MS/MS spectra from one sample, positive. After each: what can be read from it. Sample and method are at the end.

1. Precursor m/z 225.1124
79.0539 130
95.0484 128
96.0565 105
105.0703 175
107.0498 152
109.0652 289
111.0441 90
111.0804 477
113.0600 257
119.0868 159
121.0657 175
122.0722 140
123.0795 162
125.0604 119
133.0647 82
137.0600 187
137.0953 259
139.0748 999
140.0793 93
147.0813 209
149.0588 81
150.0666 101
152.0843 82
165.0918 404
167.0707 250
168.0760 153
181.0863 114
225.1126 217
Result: Composition C12H17O4+; not identified further. Estimated probability 1.00. tR 195 s.
Peak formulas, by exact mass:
- 225.1126 precursor
- 181.0863 C10H13O3+ loss of C2H4O
- 167.0707 C9H11O3+ loss of C3H6O
- 165.0918 C10H13O2+ loss of C2H4O2
- 150.0666 C9H10O2+•
- 149.0588 C9H9O2+ loss of C3H8O2
- 147.0813 C10H11O+ loss of C2H6O3
- 139.0748 C8H11O2+ loss of C4H6O2
- 137.0953 C9H13O+ loss of C3H4O3
- 133.0647 C9H9O+ loss of C3H8O3
- 125.0604 C7H9O2+
- 122.0722 C8H10O+•
- 121.0657 C8H9O+
- 119.0868 C9H11+
- 113.0600 C6H9O2+
- 111.0804 C7H11O+
- 111.0441 C6H7O2+
- 109.0652 C7H9O+
- 107.0498 C7H7O+
- 105.0703 C8H9+
- 95.0484 C6H7O+
- 79.0539 C6H7+

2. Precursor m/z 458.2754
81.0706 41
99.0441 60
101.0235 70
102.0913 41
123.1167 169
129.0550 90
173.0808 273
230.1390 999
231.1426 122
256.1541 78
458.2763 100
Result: Ion C23H40NO8+, likely [M+H]+ of C23H39NO8; structure open. Estimated probability 0.93. tR 203 s.
Peak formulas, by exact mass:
- 458.2763 precursor
- 256.1541 C13H22NO4+
- 230.1390 C11H20NO4+
- 173.0808 C8H13O4+
- 129.0550 C6H9O3+
- 123.1167 C9H15+
- 102.0913 C5H12NO+
- 101.0235 C4H5O3+
- 99.0441 C5H7O2+
- 81.0706 C6H9+
Candidates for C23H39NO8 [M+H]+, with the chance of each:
- CCOC(=O)CCC(=O)OCCN1C(C)(C)CC(OC(=O)CCC(=O)OCC)CC1(C)C (in silico) (0.22)
- not listed (0.78)

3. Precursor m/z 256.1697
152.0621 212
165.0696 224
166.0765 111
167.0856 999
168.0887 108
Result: Composition C17H22NO+; not identified further. Likely class: Benzene and substituted derivatives. Estimated probability 1.00. tR 203 s.
Peak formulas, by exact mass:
- 167.0856 C13H11+ loss of C4H11NO
- 152.0621 C12H8+•

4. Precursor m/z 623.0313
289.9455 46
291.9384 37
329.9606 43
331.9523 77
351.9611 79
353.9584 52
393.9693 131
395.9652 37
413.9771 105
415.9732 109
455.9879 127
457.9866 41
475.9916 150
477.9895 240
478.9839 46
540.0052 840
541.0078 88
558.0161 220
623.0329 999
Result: Unassigned. tR 204 s.

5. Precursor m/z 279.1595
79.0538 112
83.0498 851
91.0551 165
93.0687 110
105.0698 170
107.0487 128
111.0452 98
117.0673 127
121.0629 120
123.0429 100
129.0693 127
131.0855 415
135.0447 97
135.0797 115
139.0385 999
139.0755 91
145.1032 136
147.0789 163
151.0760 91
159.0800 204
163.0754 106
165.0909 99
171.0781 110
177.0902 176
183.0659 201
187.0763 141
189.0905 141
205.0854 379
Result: Ion C16H23O4+, likely [M+H]+ of C16H22O4; structure open. Estimated probability 0.82. tR 209 s.
Peak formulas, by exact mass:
- 205.0854 C12H13O3+ loss of C4H10O
- 189.0905 C12H13O2+ loss of C4H10O2
- 183.0659 C9H11O4+ loss of C7H12
- 177.0902 C11H13O2+
- 165.0909 C10H13O2+
- 163.0754 C10H11O2+
- 159.0800 C11H11O+
- 151.0760 C9H11O2+
- 139.0755 C8H11O2+
- 139.0385 C7H7O3+
- 135.0797 C9H11O+
- 135.0447 C8H7O2+
- 131.0855 C10H11+
- 129.0693 C10H9+
- 111.0452 C6H7O2+
- 107.0487 C7H7O+
- 105.0698 C8H9+
- 91.0551 C7H7+
- 83.0498 C5H7O+
- 79.0538 C6H7+
Candidates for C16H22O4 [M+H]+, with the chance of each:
- COc1cc(=O)oc(C(C)=CC(C)=CC(C)CO)c1C (0.07)
- 7-oxobrefeldin A, CC1CCCC=CC2CC(=O)CC2C(O)C=CC(=O)O1 (0.05)
- not listed (0.88)

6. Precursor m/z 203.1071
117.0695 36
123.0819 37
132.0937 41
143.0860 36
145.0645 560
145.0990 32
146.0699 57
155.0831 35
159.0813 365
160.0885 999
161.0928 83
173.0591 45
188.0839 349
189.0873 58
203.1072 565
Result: Composition C13H15O2+; not identified further. Estimated probability 1.00. tR 212 s.
Peak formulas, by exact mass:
- 203.1072 precursor
- 188.0839 C12H12O2+•
- 173.0591 C11H9O2+ loss of C2H6
- 160.0885 C11H12O+•
- 159.0813 C11H11O+ loss of C2H4O
- 145.0645 C10H9O+ loss of C3H6O

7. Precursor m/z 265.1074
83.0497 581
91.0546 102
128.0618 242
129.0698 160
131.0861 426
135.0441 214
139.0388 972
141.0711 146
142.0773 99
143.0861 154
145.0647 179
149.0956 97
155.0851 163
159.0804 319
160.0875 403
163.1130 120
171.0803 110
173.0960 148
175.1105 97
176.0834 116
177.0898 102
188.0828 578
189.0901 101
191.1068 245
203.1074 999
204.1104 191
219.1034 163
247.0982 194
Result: Ion C14H17O5+, likely [M+H]+ of C14H16O5; structure open. Estimated probability 0.96. tR 216 s.
Peak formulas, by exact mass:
- 247.0982 C14H15O4+ loss of H2O
- 219.1034 C13H15O3+ loss of CH2O2
- 203.1074 C13H15O2+ loss of CH2O3
- 191.1068 C12H15O2+ loss of C2H2O3
- 189.0901 C12H13O2+ loss of C2H4O3
- 188.0828 C12H12O2+•
- 176.0834 C11H12O2+•
- 173.0960 C12H13O+ loss of C2H4O4
- 171.0803 C12H11O+ loss of C2H6O4
- 163.1130 C11H15O+
- 160.0875 C11H12O+•
- 159.0804 C11H11O+
- 155.0851 C12H11+
- 149.0956 C10H13O+
- 145.0647 C10H9O+
- 143.0861 C11H11+
- 141.0711 C11H9+
- 139.0388 C7H7O3+
- 135.0441 C8H7O2+
- 131.0861 C10H11+
- 129.0698 C10H9+
- 128.0618 C10H8+•
- 91.0546 C7H7+
- 83.0497 C5H7O+
Candidates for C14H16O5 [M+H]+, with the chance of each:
- Infectopyrone, COc1cc(C(C)=CC(C)=CC(=O)O)oc(=O)c1C (0.19)
- not listed (0.81)

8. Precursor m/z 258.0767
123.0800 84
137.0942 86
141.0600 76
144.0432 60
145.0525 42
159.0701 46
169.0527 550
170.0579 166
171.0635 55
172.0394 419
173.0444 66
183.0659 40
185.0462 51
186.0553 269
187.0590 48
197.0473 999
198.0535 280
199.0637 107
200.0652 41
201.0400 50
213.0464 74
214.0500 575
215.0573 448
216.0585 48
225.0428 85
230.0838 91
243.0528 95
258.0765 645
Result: Ion C14H12NO4+, likely [M+H]+ of C14H11NO4; structure open. Estimated probability 0.99. tR 218 s.
Peak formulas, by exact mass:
- 258.0765 precursor
- 215.0573 C12H9NO3+•
- 214.0500 C12H8NO3+ loss of C2H4O
- 199.0637 C12H9NO2+•
- 197.0473 C12H7NO2+•
- 186.0553 C11H8NO2+ loss of C3H4O2
- 172.0394 C10H6NO2+ loss of C4H6O2
- 169.0527 C11H7NO+•

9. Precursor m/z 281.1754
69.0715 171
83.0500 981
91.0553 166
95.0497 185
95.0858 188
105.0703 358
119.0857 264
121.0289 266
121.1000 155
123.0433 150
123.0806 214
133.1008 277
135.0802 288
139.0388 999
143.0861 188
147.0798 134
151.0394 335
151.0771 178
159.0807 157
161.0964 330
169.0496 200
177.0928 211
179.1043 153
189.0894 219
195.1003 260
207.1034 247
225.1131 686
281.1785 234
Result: Ion C16H25O4+, likely [M+H]+ of C16H24O4; structure open. Estimated probability 0.94. tR 219 s.
Peak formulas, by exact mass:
- 281.1785 precursor
- 225.1131 C12H17O4+ loss of C4H8
- 207.1034 C12H15O3+ loss of C4H10O
- 169.0496 C8H9O4+
- 161.0964 C11H13O+
- 151.0394 C8H7O3+
- 147.0798 C10H11O+
- 143.0861 C11H11+
- 139.0388 C7H7O3+
- 135.0802 C9H11O+
- 133.1008 C10H13+
- 121.0289 C7H5O2+
- 119.0857 C9H11+
- 105.0703 C8H9+
- 95.0858 C7H11+
- 95.0497 C6H7O+
- 91.0553 C7H7+
- 83.0500 C5H7O+

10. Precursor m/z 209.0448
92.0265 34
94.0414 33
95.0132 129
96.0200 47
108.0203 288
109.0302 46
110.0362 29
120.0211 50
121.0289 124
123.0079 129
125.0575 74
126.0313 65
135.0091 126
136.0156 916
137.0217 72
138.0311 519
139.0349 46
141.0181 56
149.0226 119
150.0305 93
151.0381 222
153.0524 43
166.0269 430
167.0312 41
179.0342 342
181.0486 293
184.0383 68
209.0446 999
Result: Composition C10H9O5+; not identified further. Estimated probability 1.00. tR 225 s.
Peak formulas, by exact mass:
- 209.0446 precursor
- 181.0486 C9H9O4+ loss of CO
- 179.0342 C9H7O4+ loss of CH2O
- 166.0269 C8H6O4+•
- 151.0381 C8H7O3+ loss of C2H2O2
- 150.0305 C8H6O3+•
- 149.0226 C8H5O3+ loss of C2H4O2
- 141.0181 C6H5O4+ loss of C4H4O
- 138.0311 C7H6O3+•
- 136.0156 C7H4O3+•
- 121.0289 C7H5O2+ loss of C3H4O3
- 108.0203 C6H4O2+•
- 95.0132 C5H3O2+

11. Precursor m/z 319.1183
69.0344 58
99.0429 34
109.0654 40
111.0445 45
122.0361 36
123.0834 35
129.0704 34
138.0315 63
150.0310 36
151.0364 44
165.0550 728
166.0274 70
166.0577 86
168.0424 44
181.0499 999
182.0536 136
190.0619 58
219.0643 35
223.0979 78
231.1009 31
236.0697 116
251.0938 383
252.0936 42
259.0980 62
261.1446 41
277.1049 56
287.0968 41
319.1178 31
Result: Formula C17H18O6, ion [M+H]+. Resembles Dechlorogriseofulvin (COC1=CC(=O)CC(C)C12Oc1cc(OC)cc(OC)c1C2=O) but not peak for peak; possibly an isomer. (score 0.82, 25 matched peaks). tR 227 s.
Peak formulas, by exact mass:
- 319.1178 precursor
- 259.0980 C15H15O4+ loss of C2H4O2
- 251.0938 C13H15O5+ loss of C4H4O
- 236.0697 C12H12O5+•
- 231.1009 C14H15O3+ loss of C3H4O3
- 223.0979 C12H15O4+ loss of C5H4O2
- 219.0643 C12H11O4+
- 181.0499 C9H9O4+
- 165.0550 C9H9O3+
- 109.0654 C7H9O+

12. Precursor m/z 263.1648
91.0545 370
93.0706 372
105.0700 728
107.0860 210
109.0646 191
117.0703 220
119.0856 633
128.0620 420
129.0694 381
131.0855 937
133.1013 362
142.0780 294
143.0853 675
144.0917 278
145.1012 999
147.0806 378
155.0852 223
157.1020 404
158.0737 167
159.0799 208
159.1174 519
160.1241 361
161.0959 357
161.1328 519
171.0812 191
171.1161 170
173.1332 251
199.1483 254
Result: Composition C16H23O3+; not identified further. Estimated probability 1.00. tR 235 s.
Peak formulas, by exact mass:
- 199.1483 C15H19+ loss of CH2O2 + H2O
- 173.1332 C13H17+ loss of C3H6O3
- 171.1161 C13H15+ loss of C3H8O3
- 161.1328 C12H17+
- 161.0959 C11H13O+
- 160.1241 C12H16+•
- 159.1174 C12H15+
- 159.0799 C11H11O+
- 158.0737 C11H10O+•
- 157.1020 C12H13+
- 147.0806 C10H11O+
- 145.1012 C11H13+
- 143.0853 C11H11+
- 142.0780 C11H10+•
- 133.1013 C10H13+
- 131.0855 C10H11+
- 129.0694 C10H9+
- 128.0620 C10H8+•
- 119.0856 C9H11+
- 117.0703 C9H9+
- 109.0646 C7H9O+
- 107.0860 C8H11+
- 105.0700 C8H9+
- 93.0706 C7H9+
- 91.0545 C7H7+

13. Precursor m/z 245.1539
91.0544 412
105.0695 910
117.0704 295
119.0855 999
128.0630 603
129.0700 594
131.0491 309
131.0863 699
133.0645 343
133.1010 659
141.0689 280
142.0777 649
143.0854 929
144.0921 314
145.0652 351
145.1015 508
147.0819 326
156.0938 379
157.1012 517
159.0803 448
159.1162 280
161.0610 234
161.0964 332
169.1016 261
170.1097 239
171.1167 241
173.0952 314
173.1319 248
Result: Composition C16H21O2+; not identified further. Estimated probability 0.99. tR 235 s.
Peak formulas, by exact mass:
- 173.1319 C13H17+ loss of C3H4O2
- 173.0952 C12H13O+ loss of C4H8O
- 171.1167 C13H15+ loss of C3H6O2
- 170.1097 C13H14+•
- 169.1016 C13H13+ loss of C3H8O2
- 161.0964 C11H13O+ loss of C5H8O
- 161.0610 C10H9O2+ loss of C6H12
- 159.1162 C12H15+ loss of C4H6O2
- 159.0803 C11H11O+ loss of C5H10O
- 157.1012 C12H13+ loss of C4H8O2
- 156.0938 C12H12+•
- 147.0819 C10H11O+ loss of C6H10O
- 145.1015 C11H13+
- 145.0652 C10H9O+
- 143.0854 C11H11+
- 142.0777 C11H10+•
- 141.0689 C11H9+
- 133.1010 C10H13+
- 133.0645 C9H9O+
- 131.0863 C10H11+
- 131.0491 C9H7O+
- 129.0700 C10H9+
- 128.0630 C10H8+•
- 119.0855 C9H11+
- 117.0704 C9H9+
- 105.0695 C8H9+
- 91.0544 C7H7+

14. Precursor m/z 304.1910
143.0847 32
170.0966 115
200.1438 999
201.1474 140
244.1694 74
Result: Composition C18H26NO3+; not identified further. Estimated probability 0.96. tR 235 s.
Peak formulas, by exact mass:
- 244.1694 C16H22NO+ loss of C2H4O2
- 200.1438 C14H18N+
- 170.0966 C12H12N+

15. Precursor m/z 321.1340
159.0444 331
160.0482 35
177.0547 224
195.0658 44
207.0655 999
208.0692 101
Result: Level 2: mycophenolic acid | C17H20O6 | [M+H]+ | COc1c(C)c2c(c(O)c1CC=C(C)CCC(=O)O)C(=O)OC2. tR 238 s.
Peak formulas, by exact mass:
- 207.0655 C11H11O4+
- 195.0658 C10H11O4+
- 177.0547 C10H9O3+
- 159.0444 C10H7O2+

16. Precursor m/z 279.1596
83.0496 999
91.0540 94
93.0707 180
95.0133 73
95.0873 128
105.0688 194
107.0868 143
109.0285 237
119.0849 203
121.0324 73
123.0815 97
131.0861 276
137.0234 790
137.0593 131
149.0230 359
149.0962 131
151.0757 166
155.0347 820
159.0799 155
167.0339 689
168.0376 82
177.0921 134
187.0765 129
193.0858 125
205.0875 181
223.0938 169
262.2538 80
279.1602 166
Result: Ion C16H23O4+, likely [M+H]+ of C16H22O4; structure open. Estimated probability 0.95. tR 240 s.
Peak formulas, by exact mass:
- 279.1602 precursor
- 205.0875 C12H13O3+ loss of C4H10O
- 193.0858 C11H13O3+ loss of C5H10O
- 177.0921 C11H13O2+
- 167.0339 C8H7O4+
- 159.0799 C11H11O+
- 155.0347 C7H7O4+
- 151.0757 C9H11O2+
- 149.0962 C10H13O+
- 149.0230 C8H5O3+
- 137.0234 C7H5O3+
- 131.0861 C10H11+
- 119.0849 C9H11+
- 109.0285 C6H5O2+
- 107.0868 C8H11+
- 95.0133 C5H3O2+
- 93.0707 C7H9+
- 91.0540 C7H7+
- 83.0496 C5H7O+

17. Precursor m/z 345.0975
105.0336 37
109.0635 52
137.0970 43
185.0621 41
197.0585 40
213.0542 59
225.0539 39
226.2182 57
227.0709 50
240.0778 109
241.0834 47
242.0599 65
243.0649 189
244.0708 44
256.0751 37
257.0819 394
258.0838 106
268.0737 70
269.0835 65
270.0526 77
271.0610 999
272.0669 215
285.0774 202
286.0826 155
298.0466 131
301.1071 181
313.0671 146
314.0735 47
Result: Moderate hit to Trypacidin, COC(=O)C1=CC(=O)C=C(OC)C12Oc1cc(C)cc(OC)c1C2=O; C18H16O7 as [M+H]+. The formula is firmer than the structure. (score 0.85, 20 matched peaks). tR 242 s.
Peak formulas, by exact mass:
- 301.1071 C17H17O5+ loss of CO2
- 298.0466 C16H10O6+•
- 286.0826 C16H14O5+•
- 285.0774 C16H13O5+ loss of C2H4O2
- 271.0610 C15H11O5+ loss of C3H6O2
- 257.0819 C15H13O4+ loss of C3H4O3
- 243.0649 C14H11O4+
- 240.0778 C15H12O3+•
- 227.0709 C14H11O3+
- 213.0542 C13H9O3+

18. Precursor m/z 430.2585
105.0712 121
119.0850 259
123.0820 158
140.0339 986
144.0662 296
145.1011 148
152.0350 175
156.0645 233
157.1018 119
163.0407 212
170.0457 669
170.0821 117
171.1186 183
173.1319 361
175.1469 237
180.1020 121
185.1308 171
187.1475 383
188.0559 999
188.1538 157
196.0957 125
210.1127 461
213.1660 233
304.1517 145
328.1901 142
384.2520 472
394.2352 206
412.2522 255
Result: Ion C25H36NO5+, likely [M+H]+ of C25H35NO5; structure open. Estimated probability 0.96. tR 255 s.
Peak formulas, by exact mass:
- 384.2520 C24H34NO3+ loss of CH2O2
- 328.1901 C20H26NO3+
- 210.1127 C11H16NO3+
- 196.0957 C10H14NO3+
- 188.0559 C7H10NO5+
- 187.1475 C14H19+
- 180.1020 C10H14NO2+
- 173.1319 C13H17+
- 170.0821 C8H12NO3+
- 170.0457 C7H8NO4+
- 157.1018 C12H13+
- 152.0350 C7H6NO3+
- 145.1011 C11H13+
- 144.0662 C6H10NO3+
- 140.0339 C6H6NO3+
- 119.0850 C9H11+
- 105.0712 C8H9+
Candidates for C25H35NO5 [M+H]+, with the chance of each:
- CC1=CC2CC(C)CCC2C2(C)C(=C3C(=O)C(CO)N(C)C3=O)OC(C=CC(C)O)C12 (0.14)
- not listed (0.86)

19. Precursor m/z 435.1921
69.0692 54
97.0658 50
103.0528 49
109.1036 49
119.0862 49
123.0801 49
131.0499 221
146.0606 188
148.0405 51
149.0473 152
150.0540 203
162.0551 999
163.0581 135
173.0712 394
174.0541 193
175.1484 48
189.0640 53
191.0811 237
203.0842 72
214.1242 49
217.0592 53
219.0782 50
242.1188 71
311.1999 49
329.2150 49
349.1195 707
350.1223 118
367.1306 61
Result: Composition C25H27N2O5+; not identified further. Estimated probability 0.92. tR 261 s.
Peak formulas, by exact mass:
- 367.1306 C20H19N2O5+ loss of C5H8
- 349.1195 C20H17N2O4+ loss of C5H10O
- 242.1188 C15H16NO2+
- 219.0782 C11H11N2O3+
- 214.1242 C14H16NO+
- 191.0811 C10H11N2O2+
- 175.1484 C13H19+
- 174.0541 C10H8NO2+
- 173.0712 C10H9N2O+
- 162.0551 C9H8NO2+
- 149.0473 C8H7NO2+•
- 148.0405 C8H6NO2+
- 146.0606 C9H8NO+
- 131.0499 C9H7O+
- 119.0862 C9H11+
- 97.0658 C6H9O+
- 69.0692 C5H9+

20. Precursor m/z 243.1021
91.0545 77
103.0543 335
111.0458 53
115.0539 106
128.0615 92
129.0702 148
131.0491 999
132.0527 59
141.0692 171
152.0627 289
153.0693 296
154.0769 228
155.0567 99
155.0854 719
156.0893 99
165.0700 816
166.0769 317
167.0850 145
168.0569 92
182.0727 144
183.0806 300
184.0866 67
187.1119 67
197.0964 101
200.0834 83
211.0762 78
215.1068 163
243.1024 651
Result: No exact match. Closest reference: Desmethoxyyangonin, COc1cc(C=Cc2ccccc2)oc(=O)c1 ([M+H]+ 229.0859), shifted by +14.0157 (+CH2). Formula C15H14O3, [M+H]+. Likely change: one more CH2 (methylated form or homolog). The scaffold is a hypothesis. tR 263 s.
Peak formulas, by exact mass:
- 243.1024 precursor
- 215.1068 C14H15O2+ loss of CO
- 211.0762 C14H11O2+ loss of CH4O
- 197.0964 C14H13O+ loss of CH2O2
- 187.1119 C13H15O+ loss of C2O2
- 183.0806 C13H11O+ loss of C2H4O2
- 182.0727 C13H10O+•
- 167.0850 C13H11+ loss of C2H4O3
- 166.0769 C13H10+•
- 165.0700 C13H9+ loss of C2H6O3
- 155.0854 C12H11+ loss of C3H4O3
- 154.0769 C12H10+•
- 153.0693 C12H9+ loss of C3H6O3
- 152.0627 C12H8+•
- 141.0692 C11H9+
- 131.0491 C9H7O+
- 129.0702 C10H9+
- 115.0539 C9H7+
- 103.0543 C8H7+
- 91.0545 C7H7+

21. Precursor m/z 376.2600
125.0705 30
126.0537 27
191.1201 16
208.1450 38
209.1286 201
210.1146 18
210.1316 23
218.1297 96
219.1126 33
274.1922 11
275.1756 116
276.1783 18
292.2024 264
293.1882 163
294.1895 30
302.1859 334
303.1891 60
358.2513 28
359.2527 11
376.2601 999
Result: Composition C21H34N3O3+; not identified further. Likely class: Benzene and substituted derivatives. Estimated probability 0.94. tR 266 s.
Peak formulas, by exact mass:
- 376.2601 precursor
- 358.2513 C21H32N3O2+ loss of H2O
- 302.1859 C17H24N3O2+ loss of C4H10O
- 293.1882 C16H25N2O3+ loss of C5H9N
- 292.2024 C16H26N3O2+ loss of C5H8O
- 275.1756 C16H23N2O2+
- 219.1126 C12H15N2O2+
- 218.1297 C12H16N3O+
- 209.1286 C11H17N2O2+
- 208.1450 C11H18N3O+
- 125.0705 C6H9N2O+

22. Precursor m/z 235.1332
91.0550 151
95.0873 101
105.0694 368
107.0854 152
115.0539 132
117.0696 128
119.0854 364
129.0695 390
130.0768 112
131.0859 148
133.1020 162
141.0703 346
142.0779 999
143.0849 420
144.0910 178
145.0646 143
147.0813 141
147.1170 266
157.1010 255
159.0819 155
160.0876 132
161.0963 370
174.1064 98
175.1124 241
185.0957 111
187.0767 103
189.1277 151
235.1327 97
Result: Ion C14H19O3+, likely [M+H]+ of C14H18O3; structure open. Likely class: Pyrans. Estimated probability 0.80. tR 270 s.
Peak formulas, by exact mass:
- 235.1327 precursor
- 189.1277 C13H17O+ loss of CH2O2
- 187.0767 C12H11O2+ loss of C2H8O
- 185.0957 C13H13O+ loss of CH6O2
- 175.1124 C12H15O+ loss of C2H4O2
- 161.0963 C11H13O+ loss of C3H6O2
- 160.0876 C11H12O+•
- 159.0819 C11H11O+ loss of C3H8O2
- 157.1010 C12H13+ loss of C2H6O3
- 147.1170 C11H15+ loss of C3H4O3
- 147.0813 C10H11O+ loss of C4H8O2
- 145.0646 C10H9O+ loss of C4H10O2
- 143.0849 C11H11+ loss of C3H8O3
- 142.0779 C11H10+•
- 141.0703 C11H9+ loss of C3H10O3
- 133.1020 C10H13+
- 131.0859 C10H11+
- 130.0768 C10H10+•
- 129.0695 C10H9+
- 119.0854 C9H11+
- 117.0696 C9H9+
- 115.0539 C9H7+
- 107.0854 C8H11+
- 105.0694 C8H9+
- 91.0550 C7H7+
Candidates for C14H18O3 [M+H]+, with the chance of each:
- CC=C(C)C=C(C)c1oc(=O)cc(OC)c1C (0.23)
- Phomenin B, CC=C(C)C=C(C)c1cc(OC)c(C)c(=O)o1 (0.10)
- not listed (0.67)

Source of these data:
Acquired on: impact HD
Preparation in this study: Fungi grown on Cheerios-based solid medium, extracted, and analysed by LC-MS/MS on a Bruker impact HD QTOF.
This injection: medium: Cheerios-based medium; material: fungal culture extract; run type: medium control
Title: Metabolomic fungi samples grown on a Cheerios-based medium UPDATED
